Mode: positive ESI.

{"SpectrumId": "S1", "Precursor": 376.2121, "Charge": "1+", "masses": [107.049, 108.052, 123.044, 124.047, 133.065, 147.080, 149.060, 163.075, 187.112, 189.127, 205.122, 281.153, 299.164, 300.167], "heights": [775, 30, 999, 44, 69, 79, 34, 56, 92, 239, 80, 25, 333, 35], "label": ["C7H7O+", "", "C7H7O2+", "", "C9H9O+", "C10H11O+", "", "C10H11O2+", "C13H15O+", "C13H17O+", "C13H17O2+", "", "C19H23O3+ loss of C2H7NO2", ""]}
Likely formula C21H26O5 ([M+NH4]+, ion C21H30NO5+). Class: Diarylheptanoids. It comes off at 8.2 min.
Chance of each structure for C21H26O5 [M+NH4]+: CC(=O)OC(CCCCc1ccc(O)cc1)CCc1ccc(O)c(O)c1: 0.47 | CC(=O)OC(CCCCc1ccc(O)c(O)c1)CCc1ccc(O)cc1: 0.10 | not listed: 0.43

{"SpectrumId": "S2", "Precursor": 323.1263, "Charge": "1+", "masses": [213.055, 233.117, 239.070, 267.065, 268.070, 283.094, 305.175, 323.128], "heights": [15, 29, 18, 636, 77, 78, 25, 999], "label": ["", "", "", "C16H11O4+ loss of C4H8", "", "", "", "precursor"]}
[M+H]+ of C20H18O4: Licoflavone A, CC(C)=CCc1cc2c(=O)cc(-c3ccc(O)cc3)oc2cc1O, or an isomer much like it. It comes off at 8.2 min.

{"SpectrumId": "S3", "Precursor": 383.2210, "Charge": "1+", "masses": [67.055, 69.070, 81.070, 93.070, 95.086, 97.065, 99.080, 105.070, 107.086, 109.101, 119.086, 121.101, 123.117, 125.096, 133.101, 135.117, 147.117, 149.133, 161.133, 163.039, 163.148, 164.042, 175.039, 175.148, 177.164, 189.055, 199.039, 201.055, 203.180, 204.184, 213.055, 215.071, 221.190, 277.001, 365.211, 383.222], "heights": [50, 49, 185, 85, 438, 41, 142, 112, 257, 565, 234, 184, 131, 65, 404, 67, 393, 41, 287, 999, 188, 50, 44, 97, 66, 47, 44, 45, 759, 48, 83, 80, 95, 43, 47, 397], "label": ["C5H7+", "C5H9+", "C6H9+", "C7H9+", "C7H11+", "", "", "C8H9+", "C8H11+", "C8H13+", "C9H11+", "C9H13+", "C9H15+", "", "C10H13+", "C10H15+", "C11H15+", "", "C12H17+", "C9H7O3+", "C12H19+", "", "C10H7O3+", "C13H19+", "C13H21+", "C11H9O3+", "C12H7O3+", "C12H9O3+", "C15H23+", "", "C13H9O3+", "C13H11O3+", "", "", "C24H29O3+ loss of H2O", "precursor"]}
Neutral formula C24H30O4 ([M+H]+); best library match 7-[(6-hydroxy-5,5,8a-trimethyl-2-methylidene-3,4,4a,6,7,8-hexahydro-1H-naphthalen-1-yl)methoxy]chromen-2-one, SMILES C=C1CCC2C(C)(C)C(O)CCC2(C)C1COc1ccc2ccc(=O)oc2c1. Alternative with the same formula: 7-[(6-hydroxy-2,5,5,8a-tetramethyl-1,4,4a,6,7,8-hexahydronaphthalen-1-yl)methoxy]chromen-2-one (CC1=CCC2C(C)(C)C(O)CCC2(C)C1COc1ccc2ccc(=O)oc2c1). Compound class: Phenylpropanoids and polyketides / Coumarins and derivatives. It comes off at 8.3 min.

{"SpectrumId": "S4", "Precursor": 566.2400, "Charge": "1+", "masses": [106.029, 119.086, 133.101, 143.086, 145.101, 148.039, 157.101, 159.117, 160.039, 169.101, 171.117, 173.132, 178.050, 185.133, 197.133, 202.050, 203.053, 203.143, 211.148, 216.065, 223.076, 238.086, 239.143, 240.066, 242.081, 254.081, 265.122, 266.081, 267.085, 283.132, 318.113, 344.129, 386.175, 387.178, 404.186, 566.239], "heights": [202, 82, 133, 39, 54, 322, 88, 49, 79, 41, 96, 51, 46, 346, 93, 999, 58, 119, 49, 46, 42, 76, 155, 246, 46, 47, 128, 511, 47, 54, 57, 42, 259, 46, 131, 41], "label": ["C6H4NO+", "C9H11+", "C10H13+", "", "C11H13+", "C8H6NO2+", "C12H13+", "C12H15+", "C9H6NO2+", "C13H13+", "C13H15+", "C13H17+", "C9H8NO3+", "C14H17+", "C15H17+", "C11H8NO3+", "", "C14H19O+", "C16H19+", "C12H10NO3+", "C15H11O2+", "C15H12NO2+", "C17H19O+", "C14H10NO3+", "C14H12NO3+", "C15H12NO3+", "C18H17O2+", "C16H12NO3+", "", "C18H19O3+", "C20H16NO3+", "C22H18NO3+", "C25H24NO3+", "", "C25H26NO4+", "precursor"]}
Ion formula C31H36NO9+; adduct and structure open. Class: Steroids and steroid derivatives. It comes off at 8.3 min.

{"SpectrumId": "S5", "Precursor": 409.1256, "Charge": "1+", "masses": [55.055, 83.049, 84.052, 85.065, 101.060, 167.107, 185.117, 207.099, 208.103, 224.008, 225.016, 226.019, 309.073, 409.126], "heights": [92, 448, 12, 11, 11, 29, 91, 177, 10, 44, 208, 15, 79, 999], "label": ["C4H7+", "C5H7O+", "", "", "", "C10H15O2+", "C10H17O3+", "C10H16NaO3+", "", "", "C11H6NaO4+", "", "C16H14NaO5+", "precursor"]}
Ion formula C21H22NaO7+; adduct and structure open. Class: Coumarins and derivatives. It comes off at 8.3 min.

{"SpectrumId": "S6", "Precursor": 735.2414, "Charge": "1+", "masses": [55.055, 83.049, 120.018, 185.117, 207.099, 225.016, 309.073, 349.105, 350.108, 409.126, 410.130], "heights": [28, 167, 34, 49, 96, 113, 36, 575, 62, 999, 120], "label": ["", "C5H7O+", "", "C10H17O3+", "C10H16NaO3+", "C11H6NaO4+", "", "", "", "", ""]}
Ion formula C40H40NaO12+; adduct and structure open. Class: Coumarins and derivatives. It comes off at 8.3 min.

{"SpectrumId": "S7", "Precursor": 369.1332, "Charge": "1+", "masses": [55.055, 67.055, 83.049, 84.053, 101.060, 157.029, 167.107, 171.080, 173.023, 185.023, 199.039, 199.075, 201.018, 202.022, 203.034, 213.055, 223.076, 227.070, 228.074, 241.086, 251.070, 269.081, 270.084, 369.133], "heights": [317, 87, 999, 28, 37, 51, 144, 32, 122, 33, 135, 210, 638, 44, 283, 22, 24, 297, 25, 175, 23, 852, 79, 21], "label": ["C4H7+", "C5H7+", "C5H7O+", "", "", "", "C10H15O2+", "", "", "", "C12H7O3+", "C13H11O2+", "", "", "C11H7O4+", "", "", "C14H11O3+", "", "C15H13O3+", "", "C16H13O4+", "", "precursor"]}
Ion formula C21H21O6+; adduct and structure open. Class: Coumarins and derivatives. It comes off at 8.3 min.

{"SpectrumId": "S8", "Precursor": 790.3074, "Charge": "1+", "masses": [55.055, 67.055, 83.049, 167.107, 199.039, 199.075, 201.018, 203.034, 227.070, 241.086, 269.081, 270.084, 287.091, 369.133, 370.137, 387.144], "heights": [102, 29, 513, 250, 44, 121, 245, 309, 156, 178, 999, 89, 152, 562, 71, 30], "label": ["C4H7+", "", "C5H7O+", "C10H15O2+", "C12H7O3+", "C13H11O2+", "", "C11H7O4+", "C14H11O3+", "C15H13O3+", "C16H13O4+", "", "C16H15O5+", "C21H21O6+", "", ""]}
Likely formula C42H44O14 ([M+NH4]+, ion C42H48NO14+). Class: Coumarins and derivatives. It comes off at 8.3 min.

{"SpectrumId": "S9", "Precursor": 730.2861, "Charge": "1+", "masses": [55.055, 67.055, 83.049, 91.054, 93.070, 95.085, 97.028, 109.101, 119.086, 137.096, 147.080, 163.039, 164.043, 165.091, 167.107, 175.039, 185.118, 199.039, 199.075, 201.018, 203.034, 227.071, 241.086, 269.081, 270.084, 287.091, 327.123, 328.127, 369.134, 370.137, 387.145, 409.126, 447.348], "heights": [92, 35, 398, 122, 23, 22, 26, 78, 137, 28, 117, 999, 49, 76, 191, 23, 20, 28, 90, 192, 203, 110, 124, 714, 71, 109, 442, 48, 415, 45, 23, 73, 22], "label": ["C4H7+", "", "C5H7O+", "C7H7+", "", "", "", "C8H13+", "C9H11+", "", "C10H11O+", "C9H7O3+", "", "C10H13O2+", "C10H15O2+", "", "", "", "C13H11O2+", "", "C11H7O4+", "C14H11O3+", "C15H13O3+", "C16H13O4+", "", "C16H15O5+", "C19H19O5+", "", "C21H21O6+", "", "", "C23H21O7+", ""]}
Ion formula C40H44NO12+; adduct and structure open. This ion alone may not settle the call. It comes off at 8.4 min.

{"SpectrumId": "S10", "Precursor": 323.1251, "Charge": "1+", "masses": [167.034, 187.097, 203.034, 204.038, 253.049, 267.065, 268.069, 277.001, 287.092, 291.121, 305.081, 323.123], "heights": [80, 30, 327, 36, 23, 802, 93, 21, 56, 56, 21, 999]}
Unknown. It comes off at 8.4 min.

{"SpectrumId": "S11", "Precursor": 389.2321, "Charge": "1+", "masses": [83.049, 107.049, 133.101, 135.044, 135.117, 137.060, 163.039, 165.055, 181.050, 182.053, 231.102, 270.084, 371.222, 372.225], "heights": [57, 25, 21, 26, 30, 81, 220, 42, 915, 46, 55, 34, 999, 131], "label": ["C5H7O+", "", "", "", "", "C8H9O2+", "C9H7O3+", "C9H9O3+", "C9H9O4+", "", "C14H15O3+", "", "C23H31O4+ loss of H2O", ""]}
Likely formula C23H32O5 ([M+H]+, ion C23H33O5+). It comes off at 8.5 min.
Chance of each structure for C23H32O5 [M+H]+: Myrothecisin D, CC1CCC2C(=CCC(O)C2(C)C)C1(C)Cc1c(O)cc(CO)c(C=O)c1O: 0.18 | Mer-NF5003E, CC1CCC2C(C)(C)C(O)CCC2(C)C12Cc1c(O)cc(CO)c(C=O)c1O2: 0.04 | not listed: 0.78

{"SpectrumId": "S12", "Precursor": 397.1625, "Charge": "1+", "masses": [83.049, 109.063, 153.018, 163.039, 165.055, 177.125, 185.021, 186.025, 235.130, 236.136, 337.141, 338.146, 374.010, 375.010, 397.162], "heights": [8, 10, 10, 8, 18, 11, 164, 9, 61, 15, 155, 19, 24, 8, 999], "label": ["C5H7O+", "C5H10NaO+", "C7H5O4+", "C9H7O3+", "C9H9O3+", "C10H18NaO+", "C9H6NaO3+", "", "C12H20NaO3+", "", "C19H22NaO4+ loss of C2H4O2", "", "", "", "precursor"]}
Likely formula C21H26O6 ([M+Na]+, ion C21H26NaO6+). Class: Coumarins and derivatives. It comes off at 8.5 min.
Chance of each structure for C21H26O6 [M+Na]+: CC(=O)OC(C)(C)C(O)CCC(C)=CCOc1ccc2ccc(=O)oc2c1 (in silico): 0.10 | CC(=O)OC(CCC(C)=CCOc1ccc2ccc(=O)oc2c1)C(C)(C)O (in silico): 0.09 | not listed: 0.81

{"SpectrumId": "S13", "Precursor": 439.1362, "Charge": "1+", "masses": [55.055, 83.049, 84.052, 85.065, 95.086, 107.085, 109.101, 119.086, 167.107, 185.117, 189.165, 193.084, 203.179, 207.099, 208.105, 226.123, 238.995, 239.125, 239.998, 240.130, 254.018, 255.026, 256.030, 257.005, 273.036, 339.084, 339.989, 439.137], "heights": [27, 212, 7, 7, 7, 5, 5, 6, 8, 34, 7, 49, 9, 147, 6, 10, 206, 9, 6, 9, 239, 163, 9, 7, 7, 67, 6, 999], "label": ["C4H7+", "C5H7O+", "", "", "", "", "", "", "", "C10H17O3+", "", "C9H14NaO3+", "", "C10H16NaO3+", "", "", "", "", "", "", "C12H7NaO5+•", "C12H8NaO5+", "", "", "", "C17H16NaO6+", "", "precursor"]}
Likely formula C22H24O8 ([M+Na]+, ion C22H24NaO8+). Class: Coumarins and derivatives. It comes off at 8.5 min.
Chance of each structure for C22H24O8 [M+Na]+: CC=C(C)C(=O)OC(COc1c2occc2c(OC)c2ccc(=O)oc12)C(C)(C)O: 0.27 | 7H-Furo[3,2-g][1]benzopyran, 2-butenoic acid deriv., CC=C(C)C(=O)OC(COc1c2ccoc2c(OC)c2oc(=O)ccc12)C(C)(C)O: 0.25 | not listed: 0.48

{"SpectrumId": "S14", "Precursor": 483.1620, "Charge": "1+", "masses": [157.047, 158.050, 227.070, 228.074, 249.052, 250.056, 267.063, 339.085, 349.106], "heights": [999, 24, 417, 26, 463, 41, 23, 27, 29], "label": ["C5H10NaO4+", "", "C14H11O3+", "", "C14H10NaO3+", "", "", "", ""]}
Likely formula C24H28O9 ([M+Na]+, ion C24H28NaO9+). Class: Coumarins and derivatives. It comes off at 8.5 min.

{"SpectrumId": "S15", "Precursor": 462.2125, "Charge": "1+", "masses": [55.055, 83.049, 167.107, 229.050, 231.029, 232.032, 233.045, 257.081, 299.091, 317.102, 339.990, 355.014, 366.977, 399.001, 399.144], "heights": [59, 368, 163, 20, 999, 53, 100, 20, 188, 41, 90, 50, 56, 25, 115], "label": ["C4H7+", "C5H7O+", "C10H15O2+", "", "C12H7O5+", "", "C12H9O5+", "", "C17H15O5+", "C17H17O6+", "", "", "", "", "C22H23O7+ loss of C2H9NO"]}
Likely formula C24H28O8 ([M+NH4]+, ion C24H32NO8+). Class: Coumarins and derivatives. It comes off at 8.5 min.
Chance of each structure for C24H28O8 [M+NH4]+: CC=C(C)C(=O)OC(COc1c2occc2c(OC)c2ccc(=O)oc12)C(C)(C)OCC (in silico): 0.20 | not listed: 0.80

{"SpectrumId": "S16", "Precursor": 476.0900, "Charge": "1+", "masses": [59.061, 89.060, 227.070, 227.107, 261.148, 262.153, 320.046, 338.981, 339.990, 340.994, 341.989, 355.014, 356.015, 366.977, 367.979, 399.004], "heights": [78, 56, 32, 36, 198, 68, 73, 46, 999, 112, 33, 501, 44, 603, 56, 268], "label": ["", "C4H9O2+", "", "", "C16H21O3+", "", "C13H16Cl2NO4+", "", "C15H10Cl2O5+•", "", "", "C16H13Cl2O5+", "", "", "", "C17H13Cl2O7+ loss of C3H11NO"]}
Likely formula C20H20Cl2O8 ([M+NH4]+, ion C20H24Cl2NO8+). Class: Benzene and substituted derivatives. It comes off at 8.5 min.
Chance of each structure for C20H20Cl2O8 [M+NH4]+: CCCOC(=O)c1c(O)c(Cl)c(C)c(Cl)c1Oc1c(OC)cc(O)cc1C(=O)OC (in silico): 0.18 | not listed: 0.82

{"SpectrumId": "S17", "Precursor": 362.1599, "Charge": "1+", "masses": [59.050, 175.039, 187.039, 203.070, 204.074, 245.081], "heights": [44, 22, 103, 999, 70, 108], "label": ["C3H7O+", "C10H7O3+", "C11H7O3+", "C12H11O3+", "", "C14H13O4+ (piece *C1c2c(ccc3ccc(=O)oc23)OC(C)(C)C1O)"]}
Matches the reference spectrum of Lasepitin. Formula C19H20O6, ion [M+NH4]+, structure CC=C(C)C(=O)OC1c2c(ccc3ccc(=O)oc23)OC(C)(C)C1O. Regioisomers cannot be ruled out by MS2. (Phenylpropanoids and polyketides > Coumarins and derivatives). It comes off at 8.6 min.

{"SpectrumId": "S18", "Precursor": 289.1064, "Charge": "1+", "masses": [189.091, 225.054, 225.113, 228.078, 229.050, 231.065, 241.049, 242.057, 243.065, 244.071, 256.072, 257.081, 258.086, 259.060, 259.096, 260.063, 271.096, 273.075, 274.083, 275.086, 289.107], "heights": [6, 5, 15, 7, 5, 21, 11, 31, 77, 6, 7, 109, 12, 142, 24, 10, 7, 11, 68, 5, 999], "label": ["", "", "", "", "", "C13H11O4+ loss of C3H6O", "C14H9O4+ loss of C2H8O", "C14H10O4+•", "C14H11O4+ loss of C2H6O", "", "", "C15H13O4+ loss of CH4O", "", "C14H11O5+ loss of C2H6", "C15H15O4+ loss of CH2O", "", "C16H15O4+ loss of H2O", "C15H13O5+ loss of CH4", "C15H14O5+•", "", "precursor"]}
Level 2: 5,10-dimethoxy-2,2-dimethylpyrano[3,2-g]chromen-8-one | C16H16O5 | [M+H]+ | c1cc(=O)oc2c(OC)c3c(c(OC)c12)C=CC(C)(C)O3 Regioisomers cannot be ruled out by MS2. Belongs to Phenylpropanoids and polyketides > Coumarins and derivatives. It comes off at 8.6 min.

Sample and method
Mass spectrometer: Q-Exactive plus
Study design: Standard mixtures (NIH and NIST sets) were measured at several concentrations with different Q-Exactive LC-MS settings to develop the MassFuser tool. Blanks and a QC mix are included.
Sample metadata: dose: concentration level 1; method: MS1 resolution 17K, TOP8; run type: standard; material: NIH standard mixture
Project: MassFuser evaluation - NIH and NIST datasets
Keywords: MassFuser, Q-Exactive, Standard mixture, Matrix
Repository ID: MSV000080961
